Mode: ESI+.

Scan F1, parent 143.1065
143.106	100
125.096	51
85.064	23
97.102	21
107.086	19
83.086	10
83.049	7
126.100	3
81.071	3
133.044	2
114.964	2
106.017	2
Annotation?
Composition C8H15O2+; not identified further. Observed at 0.9 min.
Annotated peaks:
83.049 = C5H7O+ loss of C3H8O
83.086 = C6H11+ loss of C2H4O2
85.064 = C5H9O+ loss of C3H6O
97.102 = C7H13+ loss of CH2O2
107.086 = C8H11+ loss of 2 H2O
125.096 = C8H13O+ loss of H2O
143.106 = precursor

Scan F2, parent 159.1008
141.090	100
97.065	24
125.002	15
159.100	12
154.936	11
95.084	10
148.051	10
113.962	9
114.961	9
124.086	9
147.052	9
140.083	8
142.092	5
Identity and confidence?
Ion C8H15O3+, likely [M+H]+ of C8H14O3; structure open. Observed at 1.1 min.
Annotated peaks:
97.065 = C6H9O+ loss of C2H6O2
141.090 = C8H13O2+ loss of H2O
159.100 = precursor

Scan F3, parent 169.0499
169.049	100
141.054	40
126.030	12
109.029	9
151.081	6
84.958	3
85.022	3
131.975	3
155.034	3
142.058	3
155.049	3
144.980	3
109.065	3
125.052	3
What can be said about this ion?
Ion C8H9O4+, likely [M+H]+ of C8H8O4; structure open. Observed at 1.6 min.
Structure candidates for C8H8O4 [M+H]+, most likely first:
2,6-Dimethoxyquinone, COC1=CC(=O)C=C(OC)C1=O 26%
3-methoxy-6-methylcyclohex-5-ene-1,2,4-trione, COC1C(=O)C=C(C)C(=O)C1=O 12%
3-methoxy-5-methylcyclohex-5-ene-1,2,4-trione, COC1C(=O)C(=O)C=C(C)C1=O 8%
something else 54%
Annotated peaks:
109.029 = C6H5O2+ loss of C2H4O2
126.030 = C6H6O3+•
141.054 = C7H9O3+ loss of CO
155.034 = C7H7O4+ loss of CH2
169.049 = precursor

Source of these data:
Source: Homo sapiens
Instrument: maXis
Material: feces
Dataset: Danone fermentation study
MassIVE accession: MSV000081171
